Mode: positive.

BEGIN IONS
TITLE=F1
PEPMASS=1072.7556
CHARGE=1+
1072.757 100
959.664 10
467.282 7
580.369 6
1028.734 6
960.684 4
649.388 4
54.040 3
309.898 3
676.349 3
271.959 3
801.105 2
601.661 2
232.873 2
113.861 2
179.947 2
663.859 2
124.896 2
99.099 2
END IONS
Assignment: Unassigned. Eluted at 22.7 min.

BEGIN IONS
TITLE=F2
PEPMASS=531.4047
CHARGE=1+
105.000 100 C3H5O2S+
71.085 13 C5H11+
73.028 13 C3H5O2+
85.101 13 C6H13+
123.011 10 C3H7O3S+
57.070 7
97.101 5 C7H13+
111.117 4 C8H15+
345.209 4 C18H33O4S+
END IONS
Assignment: Level 3: C30H58O5S | [M+H]+ | C(CCCCOC(=O)CCSCCC(=O)OCCCCCCCCCCCC)CC(O)CCCCC or isomer Chain, branch and double-bond positions are not determined. Eluted at 22.8 min.

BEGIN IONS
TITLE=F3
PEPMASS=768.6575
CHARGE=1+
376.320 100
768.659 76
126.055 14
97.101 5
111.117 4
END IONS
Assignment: No confident match or formula. Eluted at 22.9 min.

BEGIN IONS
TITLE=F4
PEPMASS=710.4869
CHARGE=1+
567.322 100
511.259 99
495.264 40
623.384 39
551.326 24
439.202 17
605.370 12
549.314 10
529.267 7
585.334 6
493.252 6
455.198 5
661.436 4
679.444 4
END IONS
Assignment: No annotation. Eluted at 22.9 min.

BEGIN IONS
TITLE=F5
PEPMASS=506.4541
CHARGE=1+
186.148 100 C10H20NO2+
154.122 36 C9H16NO+
506.455 23 C32H60NO3+ precursor
474.429 11 C31H56NO2+ (CH4O lost)
457.402 7 C31H53O2+ (CH7NO lost)
END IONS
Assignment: Ion formula C32H60NO3+; adduct and structure open. (p = 0.99). Eluted at 23.1 min.

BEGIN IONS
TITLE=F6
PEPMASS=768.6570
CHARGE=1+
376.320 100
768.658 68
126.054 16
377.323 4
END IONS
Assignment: Not annotated. Eluted at 23.1 min.

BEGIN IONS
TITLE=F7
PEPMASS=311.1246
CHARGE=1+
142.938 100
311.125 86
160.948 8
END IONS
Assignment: No confident match or formula. Eluted at 23.3 min.

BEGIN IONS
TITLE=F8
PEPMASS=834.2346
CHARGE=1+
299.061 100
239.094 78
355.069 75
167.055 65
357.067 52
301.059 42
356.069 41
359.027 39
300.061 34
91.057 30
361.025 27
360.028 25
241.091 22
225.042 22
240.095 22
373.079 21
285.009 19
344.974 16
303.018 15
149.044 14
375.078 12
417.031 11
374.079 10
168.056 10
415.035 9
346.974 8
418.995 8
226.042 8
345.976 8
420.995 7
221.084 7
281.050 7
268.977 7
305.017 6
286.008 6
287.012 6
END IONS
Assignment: Unknown. Eluted at 23.4 min.

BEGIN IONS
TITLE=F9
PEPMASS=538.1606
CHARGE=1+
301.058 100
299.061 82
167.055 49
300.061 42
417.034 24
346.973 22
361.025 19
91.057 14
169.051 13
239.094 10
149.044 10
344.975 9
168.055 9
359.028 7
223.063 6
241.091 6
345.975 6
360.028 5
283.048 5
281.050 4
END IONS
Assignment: No confident match or formula. Eluted at 23.6 min.

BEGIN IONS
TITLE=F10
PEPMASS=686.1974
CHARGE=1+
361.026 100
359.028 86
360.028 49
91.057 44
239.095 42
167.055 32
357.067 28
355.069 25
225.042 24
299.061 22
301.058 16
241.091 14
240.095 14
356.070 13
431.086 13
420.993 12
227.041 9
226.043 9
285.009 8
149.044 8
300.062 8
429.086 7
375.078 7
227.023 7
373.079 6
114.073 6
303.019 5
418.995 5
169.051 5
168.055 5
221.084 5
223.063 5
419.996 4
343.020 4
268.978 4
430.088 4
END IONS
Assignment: Unknown. Eluted at 23.7 min.

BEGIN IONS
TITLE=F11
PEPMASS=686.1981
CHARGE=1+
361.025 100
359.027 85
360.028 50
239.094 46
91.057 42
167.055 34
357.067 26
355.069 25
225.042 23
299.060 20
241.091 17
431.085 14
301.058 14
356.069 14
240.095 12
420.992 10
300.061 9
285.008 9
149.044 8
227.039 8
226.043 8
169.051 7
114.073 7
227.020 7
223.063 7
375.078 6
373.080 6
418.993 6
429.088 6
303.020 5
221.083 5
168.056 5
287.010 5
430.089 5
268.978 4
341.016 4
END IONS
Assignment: Unassigned. Eluted at 23.7 min.

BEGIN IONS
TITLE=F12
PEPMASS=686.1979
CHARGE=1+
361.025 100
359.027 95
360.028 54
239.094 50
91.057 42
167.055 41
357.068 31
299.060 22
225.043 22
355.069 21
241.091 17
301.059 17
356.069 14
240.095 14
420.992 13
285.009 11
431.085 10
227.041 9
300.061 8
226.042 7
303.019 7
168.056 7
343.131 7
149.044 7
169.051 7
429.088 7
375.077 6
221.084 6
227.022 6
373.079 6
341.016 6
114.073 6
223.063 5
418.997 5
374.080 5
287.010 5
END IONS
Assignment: No annotation. Eluted at 23.9 min.

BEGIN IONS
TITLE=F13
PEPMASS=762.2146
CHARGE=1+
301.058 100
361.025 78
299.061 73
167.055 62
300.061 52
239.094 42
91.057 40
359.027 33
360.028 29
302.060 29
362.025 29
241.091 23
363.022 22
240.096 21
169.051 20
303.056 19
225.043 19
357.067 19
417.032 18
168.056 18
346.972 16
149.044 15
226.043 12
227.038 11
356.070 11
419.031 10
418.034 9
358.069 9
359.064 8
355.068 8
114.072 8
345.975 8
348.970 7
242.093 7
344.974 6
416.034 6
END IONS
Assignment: No confident match or formula. Eluted at 24.6 min.

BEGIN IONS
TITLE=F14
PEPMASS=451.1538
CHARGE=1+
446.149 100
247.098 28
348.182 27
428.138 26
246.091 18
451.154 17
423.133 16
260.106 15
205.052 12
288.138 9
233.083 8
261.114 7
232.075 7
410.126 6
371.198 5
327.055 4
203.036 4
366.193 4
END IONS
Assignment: Unknown. Eluted at 24.7 min.

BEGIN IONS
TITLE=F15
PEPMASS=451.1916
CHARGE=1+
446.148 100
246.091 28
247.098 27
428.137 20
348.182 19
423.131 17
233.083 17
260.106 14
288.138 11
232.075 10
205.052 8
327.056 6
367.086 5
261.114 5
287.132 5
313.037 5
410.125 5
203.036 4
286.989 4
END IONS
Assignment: Not annotated. Eluted at 24.7 min.

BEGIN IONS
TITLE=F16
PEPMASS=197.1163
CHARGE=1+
197.117 100 C11H17O3+ precursor
179.106 59 C11H15O2+ (H2O lost)
135.117 22 C10H15+ (CH2O3 lost)
137.096 9 C9H13O+ (C2H4O2 lost)
161.096 9 C11H13O+ (2 H2O lost)
107.085 8 C8H11+ (C3H6O3 lost)
151.111 8 C10H15O+ (CH2O2 lost)
169.085 7
133.101 7 C10H13+ (CH2O2 + H2O lost)
138.066 7
179.069 6
151.075 6 C9H11O2+ (C2H6O lost)
137.060 4 C8H9O2+ (C3H8O lost)
155.106 3
111.080 3
123.080 3 C8H11O+ (C3H6O2 lost)
93.070 3 C7H9+
155.069 3
139.075 3
109.065 3 C7H9O+ (C4H8O2 lost)
141.055 3
END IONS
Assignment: C11H16O3, [M+H]+: Loliolide or an isomer (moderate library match). CC1(C)CC(O)CC2(C)OC(=O)C=C12. Eluted at 25.8 min.

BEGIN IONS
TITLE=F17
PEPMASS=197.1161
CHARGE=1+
197.116 100 C11H17O3+ precursor
179.106 54 C11H15O2+ (H2O lost)
135.116 21 C10H15+ (CH2O3 lost)
161.096 10 C11H13O+ (2 H2O lost)
133.101 8 C10H13+ (CH2O2 + H2O lost)
151.111 7 C10H15O+ (CH2O2 lost)
107.085 7 C8H11+ (C3H6O3 lost)
169.086 7
138.067 7
151.075 6 C9H11O2+ (C2H6O lost)
137.095 6 C9H13O+ (C2H4O2 lost)
179.069 5
137.059 4 C8H9O2+ (C3H8O lost)
123.079 3 C8H11O+ (C3H6O2 lost)
120.980 3
119.085 3 C9H11+ (C2H6O3 lost)
109.101 3 C8H13+ (C3H4O3 lost)
169.100 2
109.064 2 C7H9O+ (C4H8O2 lost)
END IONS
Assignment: C11H16O3, [M+H]+: Loliolide or an isomer (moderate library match). C1(C)(C)CC(O)CC2(C)OC(=O)C=C12. Eluted at 26.2 min.

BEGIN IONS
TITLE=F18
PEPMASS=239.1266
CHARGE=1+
89.059 100 C4H9O2+
133.086 84 C6H13O3+
239.127 60 C13H19O4+ precursor
221.116 34 C13H17O3+ (H2O lost)
179.106 34 C11H15O2+ (C2H4O2 lost)
193.122 25 C12H17O2+ (CH2O2 lost)
151.076 15 C9H11O2+ (C4H8O2 lost)
211.112 14
179.070 12 C10H11O3+ (C3H8O lost)
193.086 12 C11H13O3+ (C2H6O lost)
175.111 12 C12H15O+ (CH2O2 + H2O lost)
165.091 11 C10H13O2+ (C3H6O2 lost)
107.070 11 C4H11O3+
161.096 11 C11H13O+ (C2H6O3 lost)
203.106 11 C13H15O2+ (2 H2O lost)
81.971 11
221.154 10
151.096 10 C6H15O4+ (C7H4 lost)
151.111 10 C10H15O+ (C3H4O3 lost)
135.081 9 C9H11O+
99.044 9 C5H7O2+
124.879 8
125.097 7
224.117 6
111.080 6 C7H11O+
119.085 6 C9H11+
111.043 6 C6H7O2+
181.084 6 C10H13O3+ (C3H6O lost)
127.099 5
END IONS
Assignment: Ion C13H19O4+, likely [M+H]+ of C13H18O4; structure open. (p = 0.94). Eluted at 26.4 min.
Chance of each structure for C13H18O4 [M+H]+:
  CC12CCC(=O)C(CCC(=O)O)C1CCC2=O, p=0.06
  CC12C=CC3(OO1)C(C)(C)CCC(=O)C3(C)O2, p=0.06
  other, p=0.88

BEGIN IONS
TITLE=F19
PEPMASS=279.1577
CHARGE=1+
149.023 100 C8H5O3+
279.154 15
219.137 6 C14H19O2+ (C2H4O2 lost)
261.146 6
167.033 6 C8H7O4+
261.113 5
233.117 5 C14H17O3+ (C2H6O lost)
233.153 5 C15H21O2+ (CH2O2 lost)
243.136 5 C16H19O2+ (2 H2O lost)
173.096 4 C12H13O+
191.107 4 C12H15O2+ (C4H8O2 lost)
221.044 4
END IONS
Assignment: Ion C16H23O4+, likely [M+H]+ of C16H22O4; structure open. (p = 0.96). Eluted at 26.6 min.
Chance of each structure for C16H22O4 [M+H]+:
  Dibutyl phthalate, CCCCOC(=O)c1ccccc1C(=O)OCCCC, p=0.10
  MEHP, CCCCC(CC)COC(=O)c1ccccc1C(=O)O, p=0.04
  Diisobutyl phthalate, CC(C)COC(=O)c1ccccc1C(=O)OCC(C)C, p=0.04
  other, p=0.82

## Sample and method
Source given for the study: environmental samples
Acquired on: LTQ Orbitrap Elite
Study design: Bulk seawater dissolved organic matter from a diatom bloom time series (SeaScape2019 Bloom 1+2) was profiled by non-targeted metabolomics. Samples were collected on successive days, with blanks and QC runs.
Material: bulk seawater dissolved organic matter
Extract: solid phase extraction, PPL 200 mg
Study: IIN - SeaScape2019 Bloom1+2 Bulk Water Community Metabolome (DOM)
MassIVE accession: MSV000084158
